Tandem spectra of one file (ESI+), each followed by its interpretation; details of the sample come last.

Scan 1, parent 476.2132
57.034 149 C3H5O+
69.034 133 C4H5O+
73.029 562 C3H5O2+
85.029 280 C4H5O2+
97.029 512 C5H5O2+
115.039 699 C5H7O3+
127.039 201 C6H7O3+
133.050 270 C5H9O4+
145.050 199 C6H9O4+
165.091 999 C10H13O2+
Assignment: Likely formula C21H30O11 ([M+NH4]+, ion C21H34NO11+). Class: Organooxygen compounds. Confidence 0.99. RT 296 s.
Chance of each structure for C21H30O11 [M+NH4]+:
- 44% Gein, C=CCc1ccc(OC2OC(COC3OCC(O)C(O)C3O)C(O)C(O)C2O)c(OC)c1
- 56% other

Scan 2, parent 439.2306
203.053 599 C6H12NaO6+
259.167 162 C15H24NaO2+
261.182 45 C15H26NaO2+
287.037 69
439.230 999 precursor
Assignment: Likely formula C21H36O8 ([M+Na]+, ion C21H36NaO8+). Class: Prenol lipids. Confidence 0.98. RT 297 s.

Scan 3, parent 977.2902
85.029 76 C4H5O2+
163.026 92
163.039 543 C9H7O3+
181.051 60
325.093 182 C15H17O8+
337.373 85
345.097 999 C18H17O7+
669.183 494 C33H33O15+
815.241 180 C39H43O19+
861.204 62
Assignment: Composition C45H53O24+; not identified further. Confidence 0.93. RT 299 s.

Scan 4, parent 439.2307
133.102 7 C10H13+
191.143 7 C13H19O+
201.037 18 C6H10NaO6+
203.052 138 C6H12NaO6+
259.167 53 C15H24NaO2+
261.182 127 C15H26NaO2+
277.177 7 C15H26NaO3+
439.230 999 precursor
Assignment: Likely formula C21H36O8 ([M+Na]+, ion C21H36NaO8+). Class: Prenol lipids. Confidence 0.99. RT 301 s.

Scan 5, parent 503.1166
137.173 83
159.874 87
161.021 103 C7H6NaO3+
181.050 156 C9H9O4+
337.338 102
337.372 125
365.084 999 C15H18NaO9+
383.094 937 C15H20NaO10+
460.382 78
503.116 442 precursor
Assignment: Likely formula C22H24O12 ([M+Na]+, ion C22H24NaO12+). Class: Tannins. Confidence 0.96. RT 301 s.
Chance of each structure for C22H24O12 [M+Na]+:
- 15% COc1cc(C(=O)OCC2OC(Oc3ccccc3C(=O)O)C(O)C(O)C2O)cc(OC)c1O (in silico)
- 85% other

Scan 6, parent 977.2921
71.050 53 C4H7O+
85.029 92 C4H5O2+
163.039 684 C9H7O3+
325.092 218 C15H17O8+
345.097 999 C18H17O7+
353.085 75
507.151 62 C24H27O12+
669.181 468 C33H33O15+
815.241 118 C39H43O19+
977.278 59
Assignment: Composition C45H53O24+; not identified further. Confidence 0.93. RT 301 s.

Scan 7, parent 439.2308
203.052 535 C6H12NaO6+
259.167 128 C15H24NaO2+
261.182 86 C15H26NaO2+
439.230 999 precursor
Assignment: Likely formula C21H36O8 ([M+Na]+, ion C21H36NaO8+). Class: Prenol lipids. Confidence 1.00. RT 302 s.

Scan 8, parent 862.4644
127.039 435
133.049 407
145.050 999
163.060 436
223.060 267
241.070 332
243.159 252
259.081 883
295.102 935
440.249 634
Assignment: Not annotated. RT 303 s.

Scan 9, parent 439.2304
203.052 519 C6H12NaO6+
259.167 134 C15H24NaO2+
261.183 22 C15H26NaO2+
439.230 999 precursor
Assignment: Likely formula C21H36O8 ([M+Na]+, ion C21H36NaO8+). Class: Prenol lipids. Confidence 1.00. RT 306 s.

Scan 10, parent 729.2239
141.018 47 C6H5O4+
261.039 106 C13H9O6+
271.061 161 C15H11O5+
275.055 167 C14H11O6+
299.055 999 C16H11O6+
303.050 45 C15H11O7+
317.066 55 C16H13O7+
373.128 309 C20H21O7+
391.138 90 C20H23O8+
Assignment: Likely formula C32H40O19 ([M+H]+, ion C32H41O19+). Confidence 0.76. RT 306 s.

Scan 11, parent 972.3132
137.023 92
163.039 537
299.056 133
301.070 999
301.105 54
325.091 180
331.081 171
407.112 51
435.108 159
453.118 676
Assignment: No annotation. RT 306 s.

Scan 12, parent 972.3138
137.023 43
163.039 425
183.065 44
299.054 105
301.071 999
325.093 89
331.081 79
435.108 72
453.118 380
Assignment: Not annotated. RT 307 s.

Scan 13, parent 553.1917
247.060 40 C13H11O5+
261.039 135 C13H9O6+
271.060 186 C15H11O5+
275.055 255 C14H11O6+
299.055 999 C16H11O6+
303.050 56 C15H11O7+
373.128 225 C20H21O7+
391.139 47 C20H23O8+
Assignment: Composition C26H33O13+; not identified further. Confidence 0.98. RT 309 s.

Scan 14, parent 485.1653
71.050 246 C4H7O+
85.029 301 C4H5O2+
129.055 109 C6H9O3+
145.028 54 C9H5O2+
177.055 999 C10H9O3+
339.107 75 C16H19O8+
Assignment: Composition C22H29O12+; not identified further. Confidence 0.99. RT 310 s.

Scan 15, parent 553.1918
257.044 50 C14H9O5+
261.039 126 C13H9O6+
271.060 167 C15H11O5+
275.055 232 C14H11O6+
299.055 999 C16H11O6+
303.050 60 C15H11O7+
373.128 251 C20H21O7+
391.138 58 C20H23O8+
Assignment: Composition C26H33O13+; not identified further. Confidence 0.98. RT 311 s.

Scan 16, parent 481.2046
233.151 108 C13H22NaO2+
271.042 51 C9H12NaO8+
377.193 30 C19H30NaO6+
395.204 128 C19H32NaO7+
419.203 26 C21H32NaO7+
437.214 503 C21H34NaO8+
481.204 999 precursor
Assignment: Likely formula C22H34O10 ([M+Na]+, ion C22H34NaO10+). Confidence 0.97. RT 312 s.
Chance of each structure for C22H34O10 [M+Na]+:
- 35% CC1=CC(=O)CC(C)(C)C1CCC(C)OC1OC(COC(=O)CC(=O)O)C(O)C(O)C1O
- 65% other

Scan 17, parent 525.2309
245.063 81 C8H14NaO7+
259.166 71 C15H24NaO2+
287.037 73 C9H12NaO9+
289.053 999 C9H14NaO9+
481.240 77 C23H38NaO9+
507.221 109 C24H36NaO10+
525.231 492 precursor
Assignment: Likely formula C24H38O11 ([M+Na]+, ion C24H38NaO11+). Confidence 0.95. RT 312 s.

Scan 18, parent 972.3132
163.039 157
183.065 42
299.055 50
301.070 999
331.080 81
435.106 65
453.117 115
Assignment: No annotation. RT 312 s.

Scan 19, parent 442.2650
69.034 176 C4H5O+
73.029 598 C3H5O2+
85.029 999 C4H5O2+
97.029 604 C5H5O2+
115.039 470 C5H7O3+
127.039 506 C6H7O3+
133.050 633 C5H9O4+
145.049 951 C6H9O4+
163.060 404 C6H11O5+
259.081 124
Assignment: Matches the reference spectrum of 2-octoxy-6-[[(2S,3R,4S,5R)-3,4,5-trihydroxyoxan-2-yl]oxymethyl]oxane-3,4,5-triol. Formula C19H36O10, ion [M+NH4]+, structure CCCCCCCCOC1OC(COC2OCC(O)C(O)C2O)C(O)C(O)C1O. Regioisomers cannot be ruled out by MS2. (Lipids and lipid-like molecules > Fatty Acyls). RT 313 s.

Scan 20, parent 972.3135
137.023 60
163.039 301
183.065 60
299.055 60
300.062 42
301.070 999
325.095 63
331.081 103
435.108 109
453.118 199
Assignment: No annotation. RT 313 s.

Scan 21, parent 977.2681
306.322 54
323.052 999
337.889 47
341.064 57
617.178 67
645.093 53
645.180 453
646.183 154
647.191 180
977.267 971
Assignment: No annotation. RT 314 s.

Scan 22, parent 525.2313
245.064 57 C8H14NaO7+
259.166 79 C15H24NaO2+
287.036 47
289.053 999 C9H14NaO9+
481.241 179 C23H38NaO9+
507.219 45 C24H36NaO10+
525.230 732 precursor
Assignment: Likely formula C24H38O11 ([M+Na]+, ion C24H38NaO11+). Confidence 0.94. RT 316 s.

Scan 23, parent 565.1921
97.029 90 C5H5O2+
139.039 95 C7H7O3+
151.039 47 C8H7O3+
157.049 53 C7H9O4+
163.039 817 C9H7O3+
167.034 999 C8H7O4+
185.044 256 C8H9O5+
213.112 106 C11H17O4+
241.106 138 C12H17O5+
325.091 107 C15H17O8+
Assignment: Composition C27H33O13+; not identified further. Confidence 0.97. RT 316 s.

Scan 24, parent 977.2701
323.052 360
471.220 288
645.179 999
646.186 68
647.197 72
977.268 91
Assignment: No confident match or formula. RT 318 s.

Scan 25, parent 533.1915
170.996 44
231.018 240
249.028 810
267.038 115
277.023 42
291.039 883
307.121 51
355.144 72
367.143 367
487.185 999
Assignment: Not annotated. RT 318 s.

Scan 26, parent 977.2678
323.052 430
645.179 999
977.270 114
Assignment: No confident match or formula. RT 320 s.

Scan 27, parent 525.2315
245.064 72 C8H14NaO7+
259.167 79 C15H24NaO2+
259.207 35
277.178 156 C15H26NaO3+
289.053 723 C9H14NaO9+
463.229 59 C23H36NaO8+
481.241 311 C23H38NaO9+
507.223 102 C24H36NaO10+
525.232 999 precursor
Assignment: Likely formula C24H38O11 ([M+Na]+, ion C24H38NaO11+). Confidence 0.93. RT 322 s.

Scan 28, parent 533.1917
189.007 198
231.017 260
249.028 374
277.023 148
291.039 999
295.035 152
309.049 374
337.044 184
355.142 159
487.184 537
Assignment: No annotation. RT 323 s.

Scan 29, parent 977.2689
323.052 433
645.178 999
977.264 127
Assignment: Not annotated. RT 324 s.

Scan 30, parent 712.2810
151.039 240 C8H7O3+
153.055 53 C8H9O3+
163.039 999 C9H7O3+
169.050 173 C8H9O4+
209.117 81 C12H17O3+
225.112 280 C12H17O4+
325.092 88 C15H17O8+
Assignment: Likely formula C33H42O16 ([M+NH4]+, ion C33H46NO16+). Confidence 0.94. RT 325 s.

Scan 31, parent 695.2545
151.039 247 C8H7O3+
153.055 42 C8H9O3+
163.039 999 C9H7O3+
169.049 103 C8H9O4+
195.102 50 C11H15O3+
209.117 93 C12H17O3+
225.112 146 C12H17O4+
307.081 53 C15H15O7+
325.091 61 C15H17O8+
Assignment: Tentative composition C33H43O16+. Confidence 0.73. RT 326 s.

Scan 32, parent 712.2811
151.039 673 C8H7O3+
153.055 42 C8H9O3+
163.039 999 C9H7O3+
169.049 270 C8H9O4+
207.101 49 C12H15O3+
209.117 112 C12H17O3+
225.092 50 C15H13O2+
225.112 551 C12H17O4+
325.092 249 C15H17O8+
Assignment: Likely formula C33H42O16 ([M+NH4]+, ion C33H46NO16+). Confidence 0.94. RT 326 s.

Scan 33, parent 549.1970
97.029 48 C5H5O2+
151.039 805 C8H7O3+
153.055 151 C8H9O3+
163.039 999 C9H7O3+
169.049 214 C8H9O4+
209.117 132 C12H17O3+
225.112 156 C12H17O4+
325.092 100 C15H17O8+
Assignment: Composition C27H33O12+; not identified further. Confidence 1.00. RT 327 s.

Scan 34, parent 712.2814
97.029 45 C5H5O2+
151.039 844 C8H7O3+
153.055 64 C8H9O3+
163.039 999 C9H7O3+
169.049 344 C8H9O4+
195.101 59 C11H15O3+
207.102 71 C12H15O3+
209.117 122 C12H17O3+
225.112 646 C12H17O4+
325.092 296 C15H17O8+
Assignment: Likely formula C33H42O16 ([M+NH4]+, ion C33H46NO16+). Confidence 0.95. RT 327 s.

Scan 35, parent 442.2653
69.034 170 C4H5O+
73.029 652 C3H5O2+
85.029 999 C4H5O2+
97.029 538 C5H5O2+
115.039 400 C5H7O3+
127.039 527 C6H7O3+
133.050 674 C5H9O4+
145.050 991 C6H9O4+
163.060 332 C6H11O5+
241.070 112 C11H13O6+
Assignment: [M+NH4]+, C19H36O10, CCCCCCCCOC1OC(COC2OCC(O)C(O)C2O)C(O)C(O)C1O, 2-octoxy-6-[[(2S,3R,4S,5R)-3,4,5-trihydroxyoxan-2-yl]oxymethyl]oxane-3,4,5-triol [level 2] Stereochemistry is not determined. Compound class: Lipids and lipid-like molecules > Fatty Acyls. RT 328 s.

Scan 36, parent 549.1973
97.029 60 C5H5O2+
135.044 54 C8H7O2+
151.039 974 C8H7O3+
153.055 189 C8H9O3+
163.039 999 C9H7O3+
169.049 247 C8H9O4+
209.117 160 C12H17O3+
225.112 184 C12H17O4+
325.091 131 C15H17O8+
Assignment: Composition C27H33O12+; not identified further. Confidence 1.00. RT 329 s.

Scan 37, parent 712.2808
97.029 46 C5H5O2+
151.039 877 C8H7O3+
153.055 67 C8H9O3+
163.039 999 C9H7O3+
169.049 347 C8H9O4+
181.049 44 C9H9O4+
207.102 55 C12H15O3+
209.117 124 C12H17O3+
225.112 739 C12H17O4+
325.091 331 C15H17O8+
Assignment: Likely formula C33H42O16 ([M+NH4]+, ion C33H46NO16+). Confidence 0.95. RT 330 s.

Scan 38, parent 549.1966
97.029 75 C5H5O2+
135.044 61 C8H7O2+
151.039 999 C8H7O3+
153.055 172 C8H9O3+
163.039 942 C9H7O3+
169.049 257 C8H9O4+
209.117 167 C12H17O3+
225.112 189 C12H17O4+
325.091 105 C15H17O8+
Assignment: Composition C27H33O12+; not identified further. Confidence 1.00. RT 330 s.

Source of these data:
Organism or sample type: Hemigraphis
Acquired on: Orbitrap Fusion
Material: leaf
Setting: botanical garden, adult live plants
Study: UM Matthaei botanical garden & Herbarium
